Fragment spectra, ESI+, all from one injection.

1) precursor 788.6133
≤ 5 %: 59.0611 60.0816 [C3H10N+] 71.0862 81.0705 91.9296 95.0861 104.1073 146.9817 185.0766 369.3523 543.4941
5–20 %: 86.0970 [C5H12N+] 124.9999 [C2H6O4P+] 788.6172 [C44H87NO8P+ (precursor)]
> 50 %: 184.0732
Assignment: Lipid PC 36:1 (C44H86NO8P, [M+H]+); chains and positions are not fixed. Estimated probability 0.96. Retention time: 7.2 min.

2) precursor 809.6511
≤ 5 %: 60.0815 71.0736 81.0704 95.0860 104.1076 185.0767 625.5154
5–20 %: 125.0000 [C2H6O4P+] 146.9816
20–50 %: 86.0970 [C5H12N+]
> 50 %: 184.0733
Assignment: Lipid SM 42:4;O2 (C47H89N2O6P, [M+H]+); chains and positions are not fixed. This ion alone may not settle the call. Estimated probability 0.90. Retention time: 9.2 min.

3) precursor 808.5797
≤ 5 %: 57.0707 [C4H9+] 60.0815 71.0736 71.0863 [C5H11+] 85.1015 109.1016 626.5170
5–20 %: 67.0549 [C5H7+] 81.0705 [C6H9+] 95.0860 [C7H11+] 124.9998 603.5340 625.5156 749.5065 [C41H75NaO8P+]
20–50 %: 86.0969 [C5H12N+] 808.5812 [C44H84NNaO8P+ (precursor)]
> 50 %: 146.9817 [C2H5NaO4P+] 184.0732
Assignment: Best ion formula, uncertain: C44H84NNaO8P+. Estimated probability 0.52. Retention time: 9.2 min.

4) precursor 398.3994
≤ 5 %: 58.0295 [C2H4NO+] 67.0549 [C5H7+] 85.1018 [C6H13+] 88.1129 [C5H14N+] 102.0551 [C4H8NO2+] 120.8919 201.2346 278.2855 366.3128
5–20 %: 57.0707 [C4H9+] 59.0611 71.0860 [C5H11+] 88.0398 [C3H6NO2+]
20–50 %: 90.0556 [C3H8NO2+]
> 50 %: 398.3990 [C25H52NO2+ (precursor)]
Assignment: Likely formula C25H51NO2 ([M+H]+, ion C25H52NO2+). Estimated probability 0.92. Retention time: 10.0 min.

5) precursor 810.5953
5–20 %: 57.0707 [C4H9+] 67.0549 [C5H7+] 69.0705 [C5H9+] 71.0737 71.0862 [C5H11+] 81.0705 [C6H9+] 83.0862 [C6H11+] 95.0859 [C7H11+] 109.1014 [C8H13+] 125.0000 605.5502 627.5326 751.5241 [C41H77NaO8P+]
20–50 %: 59.0612
> 50 %: 86.0970 [C5H12N+] 146.9817 [C2H5NaO4P+] 184.0732 810.5972 [C44H86NNaO8P+ (precursor)]
Assignment: C44H86NNaO8P+ fits the precursor and fragments; [M+Na]+ of C44H86NO8P. Structure not assigned. Retention time: 10.4 min.

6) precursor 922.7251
20–50 %: 69.0706 [C5H9+] 71.0863 [C5H11+] 79.0549 [C6H7+] 83.0861 [C6H11+] 91.0547 [C7H7+] 93.0704 [C7H9+] 107.0858 [C8H11+] 121.1014 [C9H13+] 135.1169 [C10H15+] 627.4737 [C36H68O6P+] 651.4744 [C38H68O6P+]
> 50 %: 67.0549 [C5H7+] 81.0705 [C6H9+] 88.1126 [C5H14N+] 95.0860 [C7H11+] 109.1015 [C8H13+] 184.0733 573.4876 [C37H65O4+]
Assignment: Lipid: PC 46:4 (C54H100NO8P, [M+H]+). Retention time: 11.6 min.

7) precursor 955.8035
20–50 %: 67.0549 [C5H7+] 69.0706 [C5H9+] 81.0704 [C6H9+] 83.0861 [C6H11+] 93.0703 [C7H9+] 97.1015 [C7H13+] 105.0702 [C8H9+] 109.1014 [C8H13+] 119.0858 [C9H11+] 133.1012 [C10H13+] 159.1165 [C12H15+] 400.3652 403.3120 [C28H39N2+] 577.5181
> 50 %: 88.1126 [C5H14N+] 95.0860 [C7H11+] 367.3354 399.3617
Assignment: Ion formula C59H107N2O7+; adduct and structure open. This ion alone may not settle the call. Estimated probability 0.91. Retention time: 11.7 min.

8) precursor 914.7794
20–50 %: 69.0706 [C5H9+] 83.0861 [C6H11+] 91.0547 [C7H7+] 107.0858 [C8H11+] 109.1015 [C8H13+] 121.1014 [C9H13+] 149.1326 [C11H17+] 261.2211 [C18H29O+] 599.5043 [C39H67O4+] 601.5205 [C39H69O4+]
> 50 %: 67.0550 [C5H7+] 79.0549 [C6H7+] 81.0705 [C6H9+] 93.0704 [C7H9+] 95.0860 [C7H11+] 597.4865 [C39H65O4+] 879.7439 [C57H99O6+] 880.7464 [C56H98NO6+]
Assignment: Ion formula C57H104NO7+; adduct and structure open. Estimated probability 0.96. Retention time: 11.8 min.

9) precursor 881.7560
5–20 %: 97.1016 [C7H13+] 105.0702 [C8H9+] 119.0856 [C9H11+]
20–50 %: 69.0706 [C5H9+] 79.0548 [C6H7+] 83.0861 [C6H11+] 93.0703 [C7H9+] 107.0859 [C8H11+] 109.1014 [C8H13+] 121.1013 [C9H13+] 135.1169 [C10H15+] 184.0733 261.2213 [C18H29O+] 599.5029 [C39H67O4+]
> 50 %: 67.0549 [C5H7+] 81.0705 [C6H9+] 95.0860 [C7H11+] 881.7579 [C57H101O6+ (precursor)]
Assignment: The ion is best explained as C57H101O6+. Retention time: 12.0 min.

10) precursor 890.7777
20–50 %: 67.0550 [C5H7+] 69.0706 [C5H9+] 71.0862 [C5H11+] 79.0548 [C6H7+] 83.0861 [C6H11+] 93.0704 [C7H9+] 107.0859 [C8H11+] 109.1015 [C8H13+] 121.1014 [C9H13+] 135.1169 [C10H15+] 243.2106 [C18H27+] 855.7437 [C55H99O6+]
> 50 %: 81.0705 [C6H9+] 95.0860 [C7H11+] 261.2211 [C18H29O+] 573.4873 [C37H65O4+] 577.5186 [C37H69O4+] 599.5030
Assignment: Ion formula C55H104NO7+; adduct and structure open. Estimated probability 0.93. Retention time: 12.0 min.

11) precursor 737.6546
≤ 5 %: 81.0706 95.0862 105.0705 109.1016 147.1167 161.1327 301.2144 367.3373 369.3503 370.3544 371.3606 400.3653
5–20 %: 74.0971 [C4H12N+] 333.2399 399.3623 702.5880
20–50 %: 701.5839
> 50 %: 59.0612 [C2H7N2+]
Assignment: Ion formula C48H85N2O3+; adduct and structure open. This ion alone may not settle the call. Estimated probability 0.91. Retention time: 12.4 min.

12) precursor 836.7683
20–50 %: 59.0612 67.0550 [C5H7+] 85.1018 [C6H13+] 97.1016 [C7H13+] 123.1171 [C9H15+] 184.0732 549.4869 [C35H65O4+] 564.5049 565.5200 [C36H69O4+]
> 50 %: 69.0706 [C5H9+] 71.0862 [C5H11+] 81.0706 [C6H9+] 83.0862 [C6H11+] 95.0860 [C7H11+] 109.1015 [C8H13+] 537.4878 [C34H65O4+] 563.5030 [C36H67O4+] 577.5175 [C37H69O4+]
Assignment: Level 4: C52H102NO6+. Retention time: 13.2 min.

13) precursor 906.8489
5–20 %: 85.1017 [C6H13+] 88.1128 97.1017 [C7H13+] 123.1171 [C9H15+] 135.1171 [C10H15+] 577.5215 [C37H69O4+] 608.5690
20–50 %: 67.0550 [C5H7+] 69.0706 [C5H9+] 71.0863 [C5H11+] 81.0706 [C6H9+] 83.0862 [C6H11+] 95.0860 [C7H11+] 109.1015 [C8H13+] 606.5519 633.5818 [C41H77O4+]
> 50 %: 605.5506 [C39H73O4+] 607.5655 [C39H75O4+]
Assignment: Ion formula C57H112NO6+; adduct and structure open. Class: Glycerolipids. Estimated probability 1.00. Retention time: 13.8 min.

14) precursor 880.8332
≤ 5 %: 239.2366 551.5026
5–20 %: 67.0550 [C5H7+] 69.0706 [C5H9+] 83.0862 [C6H11+] 97.1017 [C7H13+] 109.1013 [C8H13+] 111.1173 [C8H15+] 123.1172 [C9H15+] 184.0736 608.5677
20–50 %: 71.0863 [C5H11+] 81.0705 [C6H9+] 85.1018 [C6H13+] 95.0861 [C7H11+] 580.5359
> 50 %: 579.5353 [C37H71O4+] 607.5653 [C39H75O4+]
Assignment: Ion formula C55H110NO6+; adduct and structure open. Class: Glycerolipids. Estimated probability 1.00. Retention time: 13.9 min.

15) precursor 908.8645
5–20 %: 67.0550 [C5H7+] 69.0705 [C5H9+] 88.1128 90.9771 97.1015 [C7H13+] 123.1169 [C9H15+] 523.4735 [C33H63O4+] 579.5380 [C37H71O4+] 636.6006 663.6279 [C43H83O4+]
20–50 %: 71.0863 [C5H11+] 81.0704 [C6H9+] 85.1017 [C6H13+] 95.0861 [C7H11+] 109.1015 [C8H13+] 608.5674 635.5964 [C41H79O4+]
> 50 %: 607.5667 [C39H75O4+]
Assignment: Ion formula C57H114NO6+; adduct and structure open. Class: Glycerolipids. Estimated probability 1.00. Retention time: 14.1 min.

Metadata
Species: Homo sapiens
Study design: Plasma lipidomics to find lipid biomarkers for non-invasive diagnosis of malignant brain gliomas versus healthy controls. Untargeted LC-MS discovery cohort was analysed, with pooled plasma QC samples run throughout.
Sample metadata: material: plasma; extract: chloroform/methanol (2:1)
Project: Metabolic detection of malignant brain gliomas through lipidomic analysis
